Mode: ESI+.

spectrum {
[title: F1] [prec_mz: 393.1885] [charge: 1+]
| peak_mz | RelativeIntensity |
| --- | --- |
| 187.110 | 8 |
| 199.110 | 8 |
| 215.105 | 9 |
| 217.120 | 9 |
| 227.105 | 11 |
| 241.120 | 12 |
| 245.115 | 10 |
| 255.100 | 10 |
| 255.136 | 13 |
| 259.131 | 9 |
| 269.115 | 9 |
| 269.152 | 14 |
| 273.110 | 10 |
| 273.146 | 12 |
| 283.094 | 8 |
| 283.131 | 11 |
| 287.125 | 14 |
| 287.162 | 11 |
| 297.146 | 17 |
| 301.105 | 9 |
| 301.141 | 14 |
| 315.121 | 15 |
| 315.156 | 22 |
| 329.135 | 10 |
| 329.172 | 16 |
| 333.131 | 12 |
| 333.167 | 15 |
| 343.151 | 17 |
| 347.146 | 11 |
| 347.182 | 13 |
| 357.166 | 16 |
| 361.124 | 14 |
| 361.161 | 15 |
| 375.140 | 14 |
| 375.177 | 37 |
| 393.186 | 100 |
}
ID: C21H29O7+; most likely C21H28O7 as [M+H]+. No structure assigned. (p = 0.88). Observed at 6.4 min.
Fragment ions: 393.186 C21H29O7+ (precursor); 375.177 C21H27O6+ (H2O lost); 361.161 C20H25O6+ (CH4O lost); 357.166 C21H25O5+ (2 H2O lost); 347.182 C20H27O5+ (CH2O2 lost); 347.146 C19H23O6+ (C2H6O lost); 343.151 C20H23O5+ (CH6O2 lost); 333.167 C19H25O5+ (C2H4O2 lost); 333.131 C18H21O6+ (C3H8O lost); 329.172 C20H25O4+ (CH2O2 + H2O lost); 329.135 C19H21O5+ (C2H8O2 lost); 315.156 C19H23O4+ (C2H6O3 lost); 315.121 C18H19O5+ (C3H10O2 lost); 301.141 C18H21O4+ (C3H8O3 lost); 297.146 C19H21O3+ (C2H8O4 lost); 287.162 C18H23O3+; 287.125 C17H19O4+; 283.131 C18H19O3+; 273.146 C17H21O3+; 273.110 C16H17O4+; 269.152 C18H21O2+; 259.131 C16H19O3+; 255.136 C17H19O2+; 245.115 C15H17O3+; 241.120 C16H17O2+; 227.105 C15H15O2+; 217.120 C14H17O2+; 215.105 C14H15O2+; 199.110 C14H15O+; 187.110 C13H15O+

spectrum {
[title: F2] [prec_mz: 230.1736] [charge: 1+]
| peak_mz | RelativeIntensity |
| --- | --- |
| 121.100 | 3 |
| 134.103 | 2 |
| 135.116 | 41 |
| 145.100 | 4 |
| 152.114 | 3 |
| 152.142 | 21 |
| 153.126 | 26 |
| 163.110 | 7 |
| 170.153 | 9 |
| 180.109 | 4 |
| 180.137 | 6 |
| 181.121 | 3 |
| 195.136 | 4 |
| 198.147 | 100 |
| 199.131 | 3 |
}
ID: C12H24NO3+; most likely C12H23NO3 as [M+H]+. No structure assigned. Class: Fatty Acyls. (p = 0.97). Observed at 6.4 min.
Fragment ions: 198.147 C11H20NO2+ (CH4O lost); 180.137 C11H18NO+ (CH6O2 lost); 170.153 C10H20NO+ (C2H4O2 lost); 163.110 C11H15O+ (CH9NO2 lost); 153.126 C10H17O+ (C2H7NO2 lost); 152.142 C10H18N+ (C2H6O3 lost); 135.116 C10H15+ (C2H9NO3 lost)

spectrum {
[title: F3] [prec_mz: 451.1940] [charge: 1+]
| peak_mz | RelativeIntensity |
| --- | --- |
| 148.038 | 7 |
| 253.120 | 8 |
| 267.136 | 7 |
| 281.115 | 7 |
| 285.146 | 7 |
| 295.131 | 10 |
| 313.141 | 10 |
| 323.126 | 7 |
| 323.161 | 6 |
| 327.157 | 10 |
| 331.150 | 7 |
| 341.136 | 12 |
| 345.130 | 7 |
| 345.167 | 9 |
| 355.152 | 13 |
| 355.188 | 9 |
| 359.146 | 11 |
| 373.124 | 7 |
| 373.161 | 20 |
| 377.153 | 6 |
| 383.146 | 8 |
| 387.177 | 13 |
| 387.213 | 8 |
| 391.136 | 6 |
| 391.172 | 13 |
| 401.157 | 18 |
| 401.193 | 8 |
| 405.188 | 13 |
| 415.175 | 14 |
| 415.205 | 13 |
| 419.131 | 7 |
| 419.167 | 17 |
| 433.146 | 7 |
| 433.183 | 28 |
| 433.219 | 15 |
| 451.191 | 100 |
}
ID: C23H31O9+; most likely C23H30O9 as [M+H]+. No structure assigned. (p = 0.85). Observed at 6.4 min.
Fragment ions: 451.191 C23H31O9+ (precursor); 433.183 C23H29O8+ (H2O lost); 419.167 C22H27O8+ (CH4O lost); 405.188 C22H29O7+ (CH2O2 lost); 401.157 C22H25O7+ (CH6O2 lost); 391.172 C21H27O7+ (C2H4O2 lost); 391.136 C20H23O8+ (C3H8O lost); 387.177 C22H27O6+ (CH2O2 + H2O lost); 383.146 C22H23O6+ (CH8O3 lost); 373.161 C21H25O6+ (C2H6O3 lost); 359.146 C20H23O6+ (C3H8O3 lost); 355.188 C22H27O4+ (CH4O5 lost); 355.152 C21H23O5+ (C2H8O4 lost); 345.167 C20H25O5+; 345.130 C19H21O6+; 341.136 C20H21O5+; 327.157 C20H23O4+; 323.161 C21H23O3+; 323.126 C20H19O4+; 313.141 C19H21O4+; 285.146 C18H21O3+; 267.136 C18H19O2+; 253.120 C17H17O2+

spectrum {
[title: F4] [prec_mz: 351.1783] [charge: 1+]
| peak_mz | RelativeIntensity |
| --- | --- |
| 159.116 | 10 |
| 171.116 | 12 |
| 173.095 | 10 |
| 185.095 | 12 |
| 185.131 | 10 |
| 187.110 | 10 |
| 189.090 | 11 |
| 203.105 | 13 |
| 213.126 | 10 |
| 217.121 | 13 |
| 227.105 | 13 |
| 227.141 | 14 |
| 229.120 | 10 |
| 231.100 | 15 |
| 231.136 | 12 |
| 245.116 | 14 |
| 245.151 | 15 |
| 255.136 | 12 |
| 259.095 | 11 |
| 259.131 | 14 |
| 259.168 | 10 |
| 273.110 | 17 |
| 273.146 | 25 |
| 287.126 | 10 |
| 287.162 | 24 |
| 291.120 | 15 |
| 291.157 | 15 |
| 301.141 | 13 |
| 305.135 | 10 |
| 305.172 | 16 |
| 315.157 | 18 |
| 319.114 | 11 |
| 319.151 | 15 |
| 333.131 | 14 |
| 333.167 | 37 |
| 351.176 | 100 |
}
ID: C19H27O6+; most likely C19H26O6 as [M+H]+. No structure assigned. (p = 0.72). Observed at 6.4 min.
Fragment ions: 351.176 C19H27O6+ (precursor); 333.167 C19H25O5+ (H2O lost); 319.151 C18H23O5+ (CH4O lost); 315.157 C19H23O4+ (2 H2O lost); 305.172 C18H25O4+ (CH2O2 lost); 305.135 C17H21O5+ (C2H6O lost); 301.141 C18H21O4+ (CH6O2 lost); 291.157 C17H23O4+ (C2H4O2 lost); 291.120 C16H19O5+ (C3H8O lost); 287.162 C18H23O3+ (CH2O2 + H2O lost); 287.126 C17H19O4+ (C2H8O2 lost); 273.146 C17H21O3+ (C2H6O3 lost); 273.110 C16H17O4+ (C3H10O2 lost); 259.168 C17H23O2+ (C2H4O4 lost); 259.131 C16H19O3+ (C3H8O3 lost); 255.136 C17H19O2+ (C2H8O4 lost); 245.151 C16H21O2+; 245.116 C15H17O3+; 231.136 C15H19O2+; 231.100 C14H15O3+; 229.120 C15H17O2+; 227.141 C16H19O+; 217.121 C14H17O2+; 213.126 C15H17O+; 203.105 C13H15O2+; 189.090 C12H13O2+; 187.110 C13H15O+; 185.131 C14H17+; 185.095 C13H13O+; 173.095 C12H13O+; 171.116 C13H15+; 159.116 C12H15+

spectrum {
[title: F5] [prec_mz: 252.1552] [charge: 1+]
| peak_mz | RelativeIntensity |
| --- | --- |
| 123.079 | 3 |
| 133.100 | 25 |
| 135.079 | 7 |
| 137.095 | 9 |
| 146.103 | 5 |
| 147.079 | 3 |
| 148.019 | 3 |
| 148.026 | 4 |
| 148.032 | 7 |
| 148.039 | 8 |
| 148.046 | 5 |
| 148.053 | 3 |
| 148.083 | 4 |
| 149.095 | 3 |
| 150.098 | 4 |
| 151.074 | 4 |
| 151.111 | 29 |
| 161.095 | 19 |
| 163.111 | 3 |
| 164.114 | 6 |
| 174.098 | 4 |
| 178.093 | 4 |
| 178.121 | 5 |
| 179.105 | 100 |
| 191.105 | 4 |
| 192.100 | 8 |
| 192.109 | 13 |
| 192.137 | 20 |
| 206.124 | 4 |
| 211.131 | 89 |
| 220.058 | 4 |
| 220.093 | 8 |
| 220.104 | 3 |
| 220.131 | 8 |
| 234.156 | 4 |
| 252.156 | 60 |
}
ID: C12H23NNaO3+; most likely C12H23NO3 as [M+Na]+. No structure assigned. Class: Fatty Acyls. Another ion of the same compound would help confirm this. (p = 0.91). Observed at 6.4 min.
Fragment ions: 252.156 C12H23NNaO3+ (precursor); 211.131 C12H19O3+ (H4NNa lost); 192.137 C12H18NO+ (H5NaO2 lost); 179.105 C11H15O2+ (CH8NNaO lost); 178.121 C11H16NO+ (CH7NaO2 lost); 161.095 C11H13O+ (CH10NNaO2 lost); 151.111 C10H15O+; 137.095 C9H13O+; 135.079 C9H11O+; 133.100 C10H13+

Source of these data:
Listed for the study as a whole: Synechococcus, environmental samples
MS platform: Orbitrap Fusion
Preparation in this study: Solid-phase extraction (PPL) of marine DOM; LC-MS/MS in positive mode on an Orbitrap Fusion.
Study design: Interlaboratory comparison of LC-MS analysis of marine dissolved organic matter and algal extracts. Samples include an algal extract, a marine DOM sample and dilutions of the algal extract in the marine DOM matrix, measured in positive mode.
Sample metadata: method: positive mode MS2, Orbitrap Fusion; material: marine DOM (PPL extract)
Dataset: DOM Interlab-LCMS 2021 - lab20
